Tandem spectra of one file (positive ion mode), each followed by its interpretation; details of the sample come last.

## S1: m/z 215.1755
71.086  0.107 "C5H11+"; 85.065  0.057 "C5H9O+"; 88.113  0.134 "C5H14N+"; 100.076  0.110 "C5H10NO+"; 111.044  0.070 "C6H7O2+"; 114.092  0.040 "C6H12NO+"; 128.071  0.103 "C6H10NO2+ (C5H13N lost)"; 170.154  1.000 "C10H20NO+ (CH3NO lost)"; 198.149  0.905 "C11H20NO2+ (NH3 lost)".
Result: Ion formula C11H23N2O2+; adduct and structure open. Class: Fatty Acyls. Estimated probability 0.99. It comes off at 237 s.

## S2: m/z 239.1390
69.070  0.044 "C5H9+"; 79.055  0.030; 82.066  0.032; 98.060  0.132 "C5H8NO+"; 110.060  0.144 "C6H8NO+"; 152.107  1.000 "C9H14NO+ (C3H5NO2 lost)"; 166.122  0.046 "C10H16NO+ (C2H3NO2 lost)"; 176.107  0.225 "C11H14NO+ (CH5NO2 lost)"; 194.118  0.389 "C11H16NO2+ (CH3NO lost)".
Result: Ion formula C12H19N2O3+; adduct and structure open. Estimated probability 1.00. It comes off at 238 s.

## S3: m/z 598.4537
69.071  0.080 "C5H9+"; 96.081  0.232 "C6H10N+"; 97.065  0.029; 113.108  0.100 "C6H13N2+"; 114.092  0.782 "C6H12NO+"; 129.091  0.063 "C7H13O2+"; 146.118  0.110 "C7H16NO2+"; 209.165  0.299 "C12H21N2O+"; 226.192  0.068 "C12H24N3O+"; 227.175  0.231 "C12H23N2O2+"; 228.160  0.073 "C12H22NO3+"; 241.191  0.042 "C13H25N2O2+"; 242.175  0.341 "C13H24NO3+"; 259.202  0.151 "C13H27N2O3+"; 322.249  0.149 "C18H32N3O2+"; 340.259  0.085; 354.275  0.055 "C19H36N3O3+"; 355.259  0.112 "C19H35N2O4+"; 372.286  0.172; 435.333  0.035 "C24H43N4O3+"; 453.344  0.054 "C24H45N4O4+"; 467.359  0.051 "C25H47N4O4+"; 468.343  0.036 "C25H46N3O5+"; 485.370  0.218 "C25H49N4O5+"; 566.428  0.026; 580.444  0.095 "C31H58N5O5+ (H2O lost)"; 581.428  0.031; 598.454  1.000 "precursor".
Result: Ion C31H60N5O6+, likely [M+H]+ of C31H59N5O6; structure open. Estimated probability 0.99. It comes off at 238 s.
Ranked candidates for C31H59N5O6 [M+H]+: 18% COC(=O)CCCCCNC(=O)CCCCCNC(=O)CCCCCNC(=O)CCCCCNC(=O)CCCCCN (in silico) | 82% something else

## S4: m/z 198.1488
71.086  0.294 "C5H11+"; 83.050  0.032; 85.065  0.057 "C5H9O+"; 88.113  0.134 "C5H14N+"; 111.044  0.037; 114.092  0.031; 152.143  0.052 "C10H18N+ (CH2O2 lost)"; 170.154  1.000 "C10H20NO+ (CO lost)"; 198.149  0.175 "precursor".
Result: Ion formula C11H20NO2+; adduct and structure open. Estimated probability 1.00. It comes off at 239 s.

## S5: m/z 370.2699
67.055  0.243 "C5H7+"; 69.071  0.048 "C5H9+"; 95.050  0.385 "C6H7O+"; 96.081  0.526 "C6H10N+"; 114.092  0.937 "C6H12NO+"; 127.075  0.090 "C7H11O2+"; 131.118  0.167 "C6H15N2O+"; 149.060  0.058 "C9H9O2+"; 180.138  0.032; 190.123  0.054 "C12H16NO+"; 191.107  0.063 "C12H15O2+"; 207.149  0.137 "C12H19N2O+"; 208.133  1.000 "C12H18NO2+"; 227.175  0.103 "C12H23N2O2+"; 244.202  0.031; 320.233  0.040; 321.217  0.069 "C18H29N2O3+ (CH7NO lost)"; 338.243  0.308.
Result: Ion C19H36N3O4+, likely [M+H]+ of C19H35N3O4; structure open. Estimated probability 0.93. It comes off at 239 s.

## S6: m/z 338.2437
69.071  0.053 "C5H9+"; 95.050  0.474 "C6H7O+"; 96.081  0.672 "C6H10N+"; 114.092  0.660 "C6H12NO+"; 131.118  0.131 "C6H15N2O+"; 149.060  0.084 "C9H9O2+"; 180.138  0.034; 190.123  0.066 "C12H16NO+"; 191.107  0.078 "C12H15O2+"; 207.149  0.147 "C12H19N2O+"; 208.133  1.000 "C12H18NO2+"; 227.175  0.041 "C12H23N2O2+"; 320.233  0.033; 321.217  0.071 "C18H29N2O3+ (NH3 lost)"; 338.243  0.282 "precursor".
Result: Ion formula C18H32N3O3+; adduct and structure open. Estimated probability 1.00. It comes off at 240 s.

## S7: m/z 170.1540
71.086  0.188 "C5H11+ (C5H9NO lost)"; 114.092  1.000 "C6H12NO+ (C4H8 lost)"; 128.951  0.034; 142.123  0.062 "C8H16NO+ (C2H4 lost)"; 170.154  0.550 "precursor".
Result: Ion formula C10H20NO+; adduct and structure open. May be an in-source fragment. Estimated probability 1.00. May be an in-source fragment of S1. It comes off at 240 s.

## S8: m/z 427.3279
74.097  0.048 "C4H12N+"; 96.081  0.036; 114.092  1.000 "C6H12NO+"; 131.118  0.063 "C6H15N2O+"; 209.165  0.037; 226.192  0.044 "C12H24N3O+"; 227.175  0.172 "C12H23N2O2+"; 228.160  0.102 "C12H22NO3+"; 244.202  0.080; 339.275  0.036; 340.260  0.081 "C18H34N3O3+ (C4H9NO lost)"; 341.243  0.068; 357.285  0.046; 427.327  0.072 "precursor".
Result: Ion C22H43N4O4+, likely [M+H]+ of C22H42N4O4; structure open. Estimated probability 0.82. It comes off at 240 s.
Ranked candidates for C22H42N4O4 [M+H]+: 16% CCCC(=O)NCCCCCC(=O)NCCCCCC(=O)NCCCCCC(N)=O (in silico) | 84% something else

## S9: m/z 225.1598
69.071  0.062 "C5H9+"; 79.055  0.032; 95.050  0.677 "C6H7O+"; 96.081  0.865 "C6H10N+"; 112.076  0.050 "C6H10NO+"; 114.092  0.222 "C6H12NO+"; 124.076  0.053 "C7H10NO+"; 149.060  0.099; 190.123  0.087 "C12H16NO+ (H2O + NH3 lost)"; 191.107  0.100; 208.133  1.000 "C12H18NO2+ (NH3 lost)"; 225.160  0.156 "precursor".
Result: Ion formula C12H21N2O2+; adduct and structure open. Estimated probability 0.99. It comes off at 240 s.

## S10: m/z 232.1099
69.070  0.459 "C5H9+"; 83.050  0.049 "C5H7O+"; 85.065  0.048 "C5H9O+"; 100.076  0.033; 105.047  0.111 "C5H10Cl+"; 111.044  0.045 "C6H7O2+"; 122.073  0.151 "C5H13ClN+"; 168.138  0.044 "C10H18NO+ (CHClO lost)"; 186.105  0.051 "C10H17ClN+ (CH2O2 lost)"; 204.115  1.000 "C10H19ClNO+ (CO lost)"; 232.111  0.174 "precursor".
Result: Ion formula C11H19ClNO2+; adduct and structure open. Estimated probability 0.99. It comes off at 240 s.

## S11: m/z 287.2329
55.055  0.079 "C4H7+"; 57.071  0.112 "C4H9+"; 74.097  0.149 "C4H12N+"; 83.050  0.042 "C5H7O+"; 83.086  0.160 "C6H11+"; 96.081  0.043 "C6H10N+"; 100.076  0.032; 100.113  0.037; 101.060  0.035; 111.044  0.054 "C6H7O2+"; 114.092  0.555 "C6H12NO+"; 128.107  0.285 "C7H14NO+"; 145.134  0.066 "C7H17N2O+"; 170.154  1.000 "C10H20NO+"; 187.180  0.467 "C10H23N2O+"; 214.143  0.034; 227.176  0.034; 241.123  0.041; 255.170  0.116; 269.222  0.280 "C15H29N2O2+ (H2O lost)"; 287.232  0.039 "precursor".
Result: Ion formula C15H31N2O3+; adduct and structure open. Estimated probability 0.99. It comes off at 241 s.

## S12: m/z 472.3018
69.071  0.032; 74.097  0.045 "C4H12N+"; 96.081  0.073 "C6H10N+"; 114.092  1.000 "C6H12NO+"; 132.102  0.064 "C6H14NO2+"; 209.165  0.040; 227.176  0.085 "C12H23N2O2+"; 228.159  0.495 "C12H22NO3+"; 245.186  0.111 "C12H25N2O3+"; 341.244  0.282 "C18H33N2O4+"; 358.269  0.031; 454.292  0.065 "C23H40N3O6+ (H2O lost)".
Result: Ion C23H42N3O7+, likely [M+H]+ of C23H41N3O7; structure open. Estimated probability 0.92. It comes off at 241 s.

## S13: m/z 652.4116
87.045  0.137 "C4H7O2+"; 89.060  1.000 "C4H9O2+"; 133.086  0.398 "C6H13O3+"; 177.112  0.068 "C8H17O4+".
Result: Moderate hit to HO-PEG14-OH, OCCOCCOCCOCCOCCOCCOCCOCCOCCOCCOCCOCCOCCOCCO; C28H58O15 as [M+NH4]+. The formula is firmer than the structure. It comes off at 243 s.

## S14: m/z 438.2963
69.071  0.039; 74.097  0.070 "C4H12N+"; 96.081  0.058 "C6H10N+"; 97.065  0.030; 98.061  0.099 "C5H8NO+"; 110.060  0.090 "C6H8NO+"; 114.092  0.643 "C6H12NO+"; 132.102  0.076 "C6H14NO2+"; 152.107  0.873 "C9H14NO+"; 166.123  0.045 "C10H16NO+"; 176.107  0.247 "C11H14NO+"; 193.134  0.119 "C11H17N2O+"; 194.118  1.000 "C11H16NO2+"; 227.176  0.136 "C12H23N2O2+"; 228.159  0.426 "C12H22NO3+"; 245.186  0.148 "C12H25N2O3+"; 306.217  0.071 "C17H28N3O2+"; 307.202  0.044 "C17H27N2O3+"; 420.284  0.057; 438.299  0.110 "precursor".
Result: Ion C23H40N3O5+, likely [M+H]+ of C23H39N3O5; structure open. Estimated probability 0.86. It comes off at 245 s.

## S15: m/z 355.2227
83.050  0.060 "C5H7O+"; 96.081  0.085 "C6H10N+"; 111.044  0.046 "C6H7O2+"; 114.092  1.000 "C6H12NO+"; 132.102  0.063 "C6H14NO2+"; 206.118  0.078 "C12H16NO2+"; 223.144  0.043 "C12H19N2O2+"; 224.128  0.245 "C12H18NO3+"; 228.159  0.084 "C12H22NO3+"; 337.212  0.074; 355.222  0.126 "precursor".
Result: Ion formula C18H31N2O5+; adduct and structure open. Class: Fatty Acyls. Estimated probability 0.99. It comes off at 246 s.

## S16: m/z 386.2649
83.086  0.042 "C6H11+"; 96.081  0.041 "C6H10N+"; 100.076  0.104 "C5H10NO+"; 100.112  0.289 "C6H14N+"; 111.044  0.134 "C6H7O2+"; 114.092  0.592 "C6H12NO+"; 115.076  0.075 "C6H11O2+"; 128.071  0.154 "C6H10NO2+"; 140.071  0.060 "C7H10NO2+"; 182.154  0.367 "C11H20NO+"; 209.165  0.040 "C12H21N2O+"; 210.149  1.000 "C12H20NO2+"; 224.128  0.082 "C12H18NO3+"; 227.175  0.120 "C12H23N2O2+"; 228.159  0.137 "C12H22NO3+"; 242.175  0.156 "C13H24NO3+"; 259.201  0.110 "C13H27N2O3+"; 337.212  0.130; 354.239  0.070 "C18H32N3O4+ (CH4O lost)"; 369.238  0.073.
Result: Ion C19H36N3O5+, likely [M+H]+ of C19H35N3O5; structure open. Estimated probability 0.91. It comes off at 246 s.

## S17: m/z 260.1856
69.071  0.239 "C5H9+"; 97.065  0.068 "C6H9O+"; 114.092  1.000 "C6H12NO+"; 129.091  0.113 "C7H13O2+"; 146.118  0.373 "C7H16NO2+"; 228.159  0.109 "C12H22NO3+ (CH4O lost)"; 242.175  0.071 "C13H24NO3+ (H2O lost)"; 260.183  0.048 "precursor".
Result: Ion formula C13H26NO4+; adduct and structure open. Class: Fatty Acyls. Estimated probability 1.00. It comes off at 247 s.

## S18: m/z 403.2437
84.081  0.053 "C5H10N+"; 85.065  0.034; 96.081  0.071 "C6H10N+"; 111.045  0.034; 112.076  0.138 "C6H10NO+"; 114.092  1.000 "C6H12NO+"; 132.102  0.053 "C6H14NO2+"; 146.118  0.038; 194.118  0.041 "C11H16NO2+"; 226.144  0.039; 240.123  0.090 "C12H18NO4+"; 242.176  0.044 "C13H24NO3+"; 244.154  0.189 "C12H22NO4+"; 254.138  0.051; 259.202  0.035.
Result: Ion C19H35N2O7+, likely [M+H]+ of C19H34N2O7; structure open. Estimated probability 0.97. It comes off at 249 s.

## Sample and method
Source given for the study: environmental samples
Acquired on: Q Exactive HF
Preparation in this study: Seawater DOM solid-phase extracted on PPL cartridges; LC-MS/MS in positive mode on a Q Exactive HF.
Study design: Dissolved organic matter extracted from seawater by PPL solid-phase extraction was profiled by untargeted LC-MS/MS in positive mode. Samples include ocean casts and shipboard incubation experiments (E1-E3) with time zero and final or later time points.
Setting: incubation experiment E1
Extract: PPL solid-phase extraction
Method: LC-MS/MS positive mode, Q Exactive HF
Material: seawater dissolved organic matter
Dataset: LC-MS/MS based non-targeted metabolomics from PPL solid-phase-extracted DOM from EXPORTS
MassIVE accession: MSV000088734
